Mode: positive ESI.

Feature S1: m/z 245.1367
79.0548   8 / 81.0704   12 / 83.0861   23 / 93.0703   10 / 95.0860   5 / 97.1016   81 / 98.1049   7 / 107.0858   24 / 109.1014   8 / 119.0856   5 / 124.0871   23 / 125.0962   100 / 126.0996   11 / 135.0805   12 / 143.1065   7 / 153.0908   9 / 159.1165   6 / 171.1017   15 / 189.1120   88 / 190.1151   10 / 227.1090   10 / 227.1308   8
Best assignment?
Unknown. tR 4.0 min.

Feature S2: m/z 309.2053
81.0704   33 = C6H9+ / 93.0703   32 = C7H9+ / 95.0859   36 = C7H11+ / 99.0444   100 = C5H7O2+ / 99.0808   27 = C6H11O+ / 107.0858   39 = C8H11+ / 109.0651   35 = C7H9O+ / 109.1015   23 = C8H13+ / 119.0857   26 = C9H11+ / 121.1014   23 = C9H13+ / 123.0806   39 / 125.0962   32 / 133.1012   23 = C10H13+ / 147.1166   23 = C11H15+ / 149.0595   27 = C9H9O2+ / 149.0960   24 = C10H13O+ / 151.1117   22 = C10H15O+ / 155.1066   22 = C9H15O2+ / 175.0753   27 / 275.2046   25 / 291.1998   42 / 309.2097   25 = C18H29O4+ precursor
What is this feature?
Ion formula C18H29O4+; adduct and structure open. tR 4.0 min.

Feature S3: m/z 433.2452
79.0548   6 = C6H7+ / 81.0704   6 = C6H9+ / 83.0861   14 = C6H11+ / 93.0703   6 = C7H9+ / 97.1016   57 = C7H13+ / 98.1049   5 / 107.0858   17 = C8H11+ / 125.0962   87 / 126.0995   9 / 135.0804   9 / 143.1065   6 = C8H15O2+ / 153.0909   9 = C9H13O2+ / 171.1015   19 = C9H15O3+ / 189.1120   92 = C9H17O4+ / 190.1154   11 / 227.1275   100 = C12H19O4+ / 228.1310   16 / 245.1381   98 = C12H21O5+ / 246.1414   17 / 397.2217   16 = C21H33O7+ (2 H2O lost) / 415.2323   34 = C21H35O8+ (H2O lost) / 416.2363   10
Best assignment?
Ion formula probably C21H37O9+. tR 4.0 min.

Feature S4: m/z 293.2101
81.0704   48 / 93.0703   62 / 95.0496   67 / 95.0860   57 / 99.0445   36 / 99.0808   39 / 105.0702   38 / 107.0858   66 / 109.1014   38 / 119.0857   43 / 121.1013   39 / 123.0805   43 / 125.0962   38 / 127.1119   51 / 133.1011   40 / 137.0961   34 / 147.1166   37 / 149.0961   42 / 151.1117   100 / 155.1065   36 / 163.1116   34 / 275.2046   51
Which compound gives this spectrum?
No confident match or formula. tR 4.1 min.

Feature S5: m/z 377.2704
81.0705   42 = C6H9+ / 85.0653   38 = C5H9O+ / 93.0704   57 = C7H9+ / 95.0860   58 = C7H11+ / 99.0443   44 = C5H7O2+ / 105.0702   36 = C8H9+ / 107.0858   63 = C8H11+ / 109.0650   36 = C7H9O+ / 109.1015   51 = C8H13+ / 119.0857   35 = C9H11+ / 121.1014   48 = C9H13+ / 123.0805   49 / 125.0963   100 / 127.1118   43 = C8H15O+ / 133.1012   50 = C10H13+ / 135.0804   37 / 147.1169   38 = C11H15+ / 149.0961   42 = C10H13O+ / 155.1066   45 = C9H15O2+ / 165.1275   35 = C11H17O+ / 189.1274   37 = C13H17O+ / 377.2728   37 = C23H37O4+ precursor
What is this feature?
The ion is best explained as C23H37O4+. tR 4.2 min.

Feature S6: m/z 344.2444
76.0399   78 = C2H6NO2+ / 81.0704   78 = C6H9+ / 93.0703   63 = C7H9+ / 95.0860   100 = C7H11+ / 99.0808   32 = C6H11O+ / 107.0859   55 = C8H11+ / 109.1014   60 = C8H13+ / 119.0857   30 = C9H11+ / 121.1013   59 = C9H13+ / 123.0805   37 / 125.0962   29 / 133.1013   42 = C10H13+ / 135.1168   46 = C10H15+ / 137.0597   63 = C8H9O2+ / 145.1012   30 = C11H13+ / 149.0962   29 = C10H13O+ / 159.1166   30 = C12H15+ / 191.0703   38 / 233.1894   35 = C16H25O+ / 251.2000   66 = C16H27O2+ (C2H7NO3 lost) / 313.1066   72 / 326.2324   35 = C18H32NO4+ (H2O lost)
Annotation?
C18H34NO5+; most likely C18H33NO5 as [M+H]+. No structure assigned. tR 4.0 min.
Structure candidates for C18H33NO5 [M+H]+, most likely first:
  O=C(O)CNC(=O)CCCCCCCCC(=O)CCCCCCO (in silico) (9%)
  16-(carboxymethylamino)-16-oxohexadecanoic acid, O=C(O)CCCCCCCCCCCCCCC(=O)NCC(=O)O (in silico) (3%)
  none of these (88%)

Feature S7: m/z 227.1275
79.0548   10 = C6H7+ / 81.0704   20 = C6H9+ / 83.0861   14 = C6H11+ / 93.0703   16 = C7H9+ / 95.0860   17 = C7H11+ / 97.1016   40 = C7H13+ / 99.0444   9 = C5H7O2+ / 99.0808   8 = C6H11O+ / 107.0859   21 = C8H11+ / 109.1015   48 = C8H13+ / 119.0856   8 = C9H11+ / 123.0806   16 / 125.0962   50 / 127.1118   8 = C8H15O+ / 133.1012   10 = C10H13+ (C2H6O4 lost) / 135.0805   11 / 151.1117   13 = C10H15O+ (C2H4O3 lost) / 153.0910   8 = C9H13O2+ (C3H6O2 lost) / 167.0700   14 = C9H11O3+ (C3H8O lost) / 189.1120   26 = C9H17O4+ (C3H2 lost) / 209.1534   13 / 227.1275   100 = C12H19O4+ precursor
Identity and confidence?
Ion formula C12H19O4+; adduct and structure open. Possibly formed in the source. tR 4.0 min.

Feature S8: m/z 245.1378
79.0549   11 = C6H7+ / 81.0706   16 = C6H9+ / 83.0861   19 = C6H11+ / 93.0704   14 = C7H9+ / 95.0860   10 = C7H11+ / 97.1016   69 = C7H13+ / 107.0858   25 = C8H11+ / 109.1015   17 = C8H13+ / 115.0756   11 = C6H11O2+ / 121.1013   15 = C9H13+ / 124.0871   44 / 125.0962   78 / 126.0994   10 / 135.0807   11 / 145.1030   9 / 153.0911   9 = C9H13O2+ (C3H8O3 lost) / 154.1228   9 / 163.1136   8 / 171.1036   15 / 189.1121   66 = C9H17O4+ (C3H4O lost) / 227.1273   19 = C12H19O4+ (H2O lost) / 245.1377   100 = C12H21O5+ precursor
Which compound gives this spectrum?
Ion formula probably C12H21O5+. tR 4.1 min.

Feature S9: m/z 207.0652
91.0547   15 = C7H7+ / 93.0339   6 = C6H5O+ / 93.0703   8 = C7H9+ / 95.0495   6 = C6H7O+ / 106.0416   13 = C7H6O+• / 119.0493   23 = C8H7O+ (C3H4O3 lost) / 121.0649   21 = C8H9O+ (C3H2O3 lost) / 123.0806   6 / 136.0519   9 = C8H8O2+• / 147.0440   26 = C9H7O2+ (C2H4O2 lost) / 149.0233   6 = C8H5O3+ (C3H6O lost) / 149.0597   31 = C9H9O2+ (C2H2O2 lost) / 149.0959   6 / 151.0753   18 = C9H11O2+ (C2O2 lost) / 153.0908   6 / 164.0466   29 = C9H8O3+• / 177.0545   14 = C10H9O3+ (CH2O lost) / 179.0701   35 = C10H11O3+ (CO lost) / 180.0735   6 / 181.0859   5 / 192.0415   13 = C10H8O4+• / 207.0650   100 = C11H11O4+ precursor
Annotation?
Ion formula C11H11O4+; adduct and structure open. tR 3.9 min.
Structure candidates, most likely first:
  4-(hydroxymethyl)-5,7-dimethoxy-3H-2-benzofuran-1-one, COc1cc(OC)c2c(c1CO)COC2=O as [M+H-H2O]+ (7%)
  5,7-dimethoxy-1-benzofuran-2-carbaldehyde, COc1cc(OC)c2oc(C=O)cc2c1 as [M+H]+ (4%)
  none of these (89%)

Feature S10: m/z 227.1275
81.0704   32 = C6H9+ / 83.0860   23 = C6H11+ / 93.0703   22 = C7H9+ / 95.0859   38 = C7H11+ / 97.1016   41 = C7H13+ / 99.0445   15 = C5H7O2+ / 107.0858   33 = C8H11+ / 109.1015   96 = C8H13+ / 111.0805   15 = C7H11O+ / 119.0858   14 = C9H11+ / 121.1013   22 = C9H13+ / 123.0807   29 / 125.0962   57 / 127.1118   17 = C8H15O+ / 133.1012   16 = C10H13+ (C2H6O4 lost) / 151.1118   23 = C10H15O+ (C2H4O3 lost) / 163.1479   16 / 173.1344   19 / 189.1118   26 = C9H17O4+ (C3H2 lost) / 191.1430   17 / 209.1533   32 / 227.1274   100 = C12H19O4+ precursor
What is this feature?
Ion formula C12H19O4+; adduct and structure open. tR 4.4 min.

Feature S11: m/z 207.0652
91.0547   13 = C7H7+ / 93.0340   5 = C6H5O+ / 93.0703   8 = C7H9+ / 95.0496   6 = C6H7O+ / 99.0445   6 = C5H7O2+ / 106.0416   10 = C7H6O+• / 119.0493   21 = C8H7O+ (C3H4O3 lost) / 121.0649   17 = C8H9O+ (C3H2O3 lost) / 123.0807   6 / 136.0517   7 = C8H8O2+• / 147.0440   26 = C9H7O2+ (C2H4O2 lost) / 149.0232   5 = C8H5O3+ (C3H6O lost) / 149.0597   27 = C9H9O2+ (C2H2O2 lost) / 149.0959   8 / 151.0753   16 = C9H11O2+ (C2O2 lost) / 153.0911   5 / 164.0467   27 = C9H8O3+• / 177.0547   12 = C10H9O3+ (CH2O lost) / 179.0701   34 = C10H11O3+ (CO lost) / 181.0859   5 / 192.0415   11 = C10H8O4+• / 207.0651   100 = C11H11O4+ precursor
Annotation?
Ion formula C11H11O4+; adduct and structure open. tR 4.0 min.

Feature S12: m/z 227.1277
79.0548   15 = C6H7+ / 81.0704   36 = C6H9+ / 83.0861   38 = C6H11+ / 93.0703   25 = C7H9+ / 95.0860   64 = C7H11+ / 97.1016   48 = C7H13+ / 107.0858   23 = C8H11+ / 109.1014   92 = C8H13+ / 111.0807   13 = C7H11O+ / 119.0857   19 = C9H11+ / 121.1013   24 = C9H13+ / 123.0806   17 / 125.0962   52 / 133.1013   20 = C10H13+ (C2H6O4 lost) / 151.1115   17 = C10H15O+ (C2H4O3 lost) / 175.1480   38 / 189.1121   24 = C9H17O4+ (C3H2 lost) / 193.1221   12 / 193.1588   19 / 209.1533   13 / 211.1327   15 / 227.1275   100 = C12H19O4+ precursor
Which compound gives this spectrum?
Ion formula C12H19O4+; adduct and structure open. Possibly formed in the source. tR 4.1 min.

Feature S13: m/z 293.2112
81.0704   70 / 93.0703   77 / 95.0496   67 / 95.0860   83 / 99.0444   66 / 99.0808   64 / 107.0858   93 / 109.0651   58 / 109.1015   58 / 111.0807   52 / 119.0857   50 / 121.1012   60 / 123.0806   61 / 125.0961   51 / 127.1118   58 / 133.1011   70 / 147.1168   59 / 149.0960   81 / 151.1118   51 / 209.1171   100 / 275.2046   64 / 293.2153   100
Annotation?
Not annotated. tR 4.1 min.

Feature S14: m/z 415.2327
79.0548   8 = C6H7+ / 81.0704   8 = C6H9+ / 83.0861   21 = C6H11+ / 93.0703   6 = C7H9+ / 97.1016   79 = C7H13+ / 98.1048   7 / 107.0858   23 = C8H11+ / 125.0962   100 / 126.0995   10 / 135.0804   10 / 143.1066   6 = C8H15O2+ / 153.0909   9 = C9H13O2+ / 167.0702   20 = C9H11O3+ / 171.1014   12 = C9H15O3+ / 181.0494   12 = C9H9O4+ / 189.1120   72 = C9H17O4+ / 190.1154   8 / 191.0700   6 = C11H11O3+ / 227.1275   38 = C12H19O4+ / 228.1310   6 / 397.2210   9 = C21H33O7+ (H2O lost) / 415.2328   39 = C21H35O8+ precursor
Annotation?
Ion formula C21H35O8+; adduct and structure open. tR 4.0 min.

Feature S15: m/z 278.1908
81.0704   11 = C6H9+ / 91.0547   29 = C7H7+ / 93.0703   13 = C7H9+ / 95.0860   14 = C7H11+ / 105.0702   31 = C8H9+ / 107.0859   12 = C8H11+ / 109.0651   21 / 109.1014   8 = C8H13+ / 117.0700   24 = C9H9+ / 121.1014   8 = C9H13+ / 125.0961   13 / 127.1119   8 / 133.1028   8 / 149.0233   13 / 151.1116   8 / 155.0856   8 = C12H11+ / 175.1116   10 / 191.0854   14 = C15H11+ (C5H13N lost) / 233.1324   41 = C18H17+ (C2H7N lost) / 234.1354   9 / 261.1888   11 / 278.1900   100 = C20H24N+ precursor
Which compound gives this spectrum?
Ion formula C20H24N+; adduct and structure open. tR 4.1 min.

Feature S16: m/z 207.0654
84.9602   19 / 91.0547   15 = C7H7+ / 93.0704   14 = C7H9+ / 95.0496   43 = C6H7O+ / 99.0445   9 = C5H7O2+ / 106.0417   12 = C7H6O+• / 107.0859   9 = C8H11+ (C3O4 lost) / 119.0494   22 = C8H7O+ (C3H4O3 lost) / 121.0650   24 = C8H9O+ (C3H2O3 lost) / 123.0807   11 / 133.1011   9 / 147.0440   25 = C9H7O2+ (C2H4O2 lost) / 149.0597   32 = C9H9O2+ (C2H2O2 lost) / 149.0961   17 / 151.0755   19 = C9H11O2+ (C2O2 lost) / 151.1117   30 / 153.0909   8 / 164.0467   27 = C9H8O3+• / 177.0548   16 = C10H9O3+ (CH2O lost) / 179.0702   30 = C10H11O3+ (CO lost) / 192.0416   12 = C10H8O4+• / 207.0651   100 = C11H11O4+ precursor
Annotation?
Ion formula C11H11O4+; adduct and structure open. tR 4.2 min.
Structure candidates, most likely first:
  4-(hydroxymethyl)-5,7-dimethoxy-3H-2-benzofuran-1-one, COc1cc(OC)c2c(c1CO)COC2=O as [M+H-H2O]+ (7%)
  5,7-dimethoxy-1-benzofuran-2-carbaldehyde, COc1cc(OC)c2oc(C=O)cc2c1 as [M+H]+ (4%)
  none of these (89%)

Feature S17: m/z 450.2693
81.0704   3 / 83.0860   6 = C6H11+ / 93.0703   3 / 97.1015   29 = C7H13+ / 98.1049   2 / 107.0857   8 = C8H11+ / 125.0961   48 / 126.0994   5 / 135.0803   5 / 143.1065   3 / 153.0908   6 = C9H13O2+ / 171.1013   15 = C9H15O3+ / 189.1119   59 = C9H17O4+ / 190.1152   7 / 227.1275   80 = C12H19O4+ / 228.1308   12 / 245.1380   100 = C12H21O5+ / 246.1413   16 / 397.2216   14 = C21H33O7+ (2 H2O + NH3 lost) / 398.2251   4 / 415.2321   34 = C21H35O8+ (H2O + NH3 lost) / 416.2355   10
What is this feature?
Ion formula probably C21H40NO9+. tR 4.0 min.

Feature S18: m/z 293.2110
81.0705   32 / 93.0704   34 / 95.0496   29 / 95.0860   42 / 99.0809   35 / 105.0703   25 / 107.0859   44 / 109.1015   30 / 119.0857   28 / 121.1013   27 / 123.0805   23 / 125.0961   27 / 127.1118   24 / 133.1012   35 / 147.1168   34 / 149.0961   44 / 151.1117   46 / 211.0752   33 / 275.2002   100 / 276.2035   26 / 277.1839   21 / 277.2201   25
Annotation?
Not annotated. tR 4.2 min.

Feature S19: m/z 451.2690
81.0704   5 = C6H9+ / 93.0703   6 = C7H9+ / 95.0496   4 = C6H7O+ / 95.0860   5 = C7H11+ / 97.1016   7 = C7H13+ / 99.0444   10 = C5H7O2+ / 107.0858   10 = C8H11+ / 109.0652   5 = C7H9O+ / 111.0809   5 = C7H11O+ / 123.0426   4 / 123.0805   5 / 125.0963   17 / 137.0597   7 = C8H9O2+ / 137.0962   5 = C9H13O+ / 165.0909   8 = C10H13O2+ / 189.1120   10 = C9H17O4+ / 227.1273   11 = C12H19O4+ / 245.1380   13 = C12H21O5+ / 249.1458   7 / 309.1664   5 / 433.2576   7 = C25H37O6+ (H2O lost) / 451.2686   100 = C25H39O7+ precursor
What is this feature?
Level 4: C25H39O7+. tR 3.9 min.

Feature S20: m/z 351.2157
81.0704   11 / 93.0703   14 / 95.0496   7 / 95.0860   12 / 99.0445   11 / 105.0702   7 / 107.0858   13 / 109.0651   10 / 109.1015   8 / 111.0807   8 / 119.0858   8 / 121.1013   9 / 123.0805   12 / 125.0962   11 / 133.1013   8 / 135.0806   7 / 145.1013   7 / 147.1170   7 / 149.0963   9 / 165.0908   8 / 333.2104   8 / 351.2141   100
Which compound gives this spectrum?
Unknown. tR 4.2 min.

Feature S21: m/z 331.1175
81.0705   15 = C6H9+ / 85.0654   6 = C5H9O+ / 93.0703   11 = C7H9+ / 95.0496   7 = C6H7O+ / 95.0859   12 = C7H11+ / 99.0445   10 = C5H7O2+ / 107.0859   9 = C8H11+ / 109.0651   8 = C7H9O+ / 119.0856   6 = C9H11+ / 121.1012   8 = C9H13+ / 133.1015   8 = C10H13+ / 137.0597   33 = C8H9O2+ / 149.0598   16 = C9H9O2+ / 159.1171   7 = C12H15+ / 167.0703   39 = C9H11O3+ / 183.0803   7 = C13H11O+ / 203.1068   18 = C13H15O2+ / 211.0752   12 = C14H11O2+ / 238.0626   7 = C15H10O3+• / 271.0964   8 = C16H15O4+ (C2H4O2 lost) / 288.0988   16 = C16H16O5+• / 331.1172   100 = C18H19O6+ precursor
What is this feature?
C18H19O6+; most likely C18H18O6 as [M+H]+. No structure assigned. tR 4.0 min.

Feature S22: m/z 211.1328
81.0341   100 = C5H5O+ / 81.0705   48 = C6H9+ / 83.0497   40 = C5H7O+ / 83.0861   55 = C6H11+ / 91.0547   29 = C7H7+ / 93.0703   36 = C7H9+ / 95.0496   50 = C6H7O+ / 95.0860   34 = C7H11+ / 99.0445   35 = C5H7O2+ / 105.0339   43 = C7H5O+ / 105.0702   33 = C8H9+ / 107.0859   31 = C8H11+ / 111.0808   27 = C7H11O+ / 119.0857   35 = C9H11+ (C3H8O3 lost) / 133.1012   40 = C10H13+ (C2H6O3 lost) / 147.1167   32 = C11H15+ (CH2O2 + H2O lost) / 149.0597   69 = C9H9O2+ (C3H10O lost) / 153.0910   25 = C9H13O2+ (C3H6O lost) / 157.1011   30 = C12H13+ (3 H2O lost) / 175.1116   42 = C12H15O+ (2 H2O lost) / 193.1223   90 = C12H17O2+ (H2O lost) / 211.1324   58 = C12H19O3+ precursor
Identity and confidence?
Ion formula C12H19O3+; adduct and structure open. tR 4.2 min.

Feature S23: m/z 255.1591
81.0705   11 = C6H9+ / 83.0861   8 = C6H11+ / 93.0703   8 = C7H9+ / 95.0860   18 = C7H11+ / 107.0859   9 = C8H11+ / 109.1015   24 = C8H13+ / 111.0807   9 = C7H11O+ / 121.1014   10 = C9H13+ / 123.0806   8 / 125.0965   8 / 135.1170   8 = C10H15+ / 137.0962   9 = C9H13O+ / 139.0754   12 = C8H11O2+ / 149.1324   13 = C11H17+ / 151.1480   11 = C11H19+ / 153.0929   7 / 167.1428   7 = C11H19O+ (C3H4O3 lost) / 193.1588   6 = C13H21O+ (CH2O3 lost) / 195.1378   100 = C12H19O2+ (C2H4O2 lost) / 196.1413   21 / 237.1476   6 = C14H21O3+ (H2O lost) / 255.1626   11
Which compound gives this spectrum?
Ion formula C14H23O4+; adduct and structure open. tR 4.3 min.

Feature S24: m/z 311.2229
81.0704   37 = C6H9+ / 83.0861   28 = C6H11+ / 93.0703   35 = C7H9+ / 95.0860   49 = C7H11+ / 99.0808   43 = C6H11O+ / 107.0858   41 = C8H11+ / 109.1014   49 = C8H13+ / 111.0807   37 = C7H11O+ / 119.0857   27 = C9H11+ / 121.1013   27 = C9H13+ / 123.0805   27 / 125.0962   39 / 133.1012   25 = C10H13+ / 139.1116   29 = C9H15O+ / 149.0961   26 = C10H13O+ / 151.1117   33 = C10H15O+ / 155.1064   24 = C9H15O2+ / 163.1116   32 = C11H15O+ / 166.9560   25 / 275.2001   48 = C18H27O2+ (2 H2O lost) / 293.2106   100 = C18H29O3+ (H2O lost) / 294.2139   29
What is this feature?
Ion formula C18H31O4+; adduct and structure open. tR 4.2 min.

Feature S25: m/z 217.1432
79.0548   12 = C6H7+ / 81.0704   13 = C6H9+ / 83.0861   23 = C6H11+ / 93.0704   13 = C7H9+ / 95.0494   7 = C6H7O+ / 95.0860   8 = C7H11+ / 97.1016   83 = C7H13+ / 98.1059   7 / 107.0858   43 = C8H11+ / 109.1026   7 / 125.0962   100 / 126.0996   12 / 131.0858   8 = C10H11+ (CH10O4 lost) / 135.0805   30 / 153.0908   25 = C9H13O2+ (C2H8O2 lost) / 157.1011   7 / 159.1167   14 / 171.1038   6 / 171.1374   9 = C10H19O2+ (CH2O2 lost) / 189.0910   8 / 189.1123   6 = C9H17O4+ (C2H4 lost) / 217.1464   45
Which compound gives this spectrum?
Ion formula C11H21O4+; adduct and structure open. tR 4.1 min.

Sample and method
Listed for the study as a whole: Homo sapiens, environmental samples
Instrument: Orbitrap (Q-Exactive)
Preparation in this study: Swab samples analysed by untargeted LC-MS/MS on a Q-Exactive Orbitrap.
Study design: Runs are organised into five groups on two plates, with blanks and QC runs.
Material: swab
Accession: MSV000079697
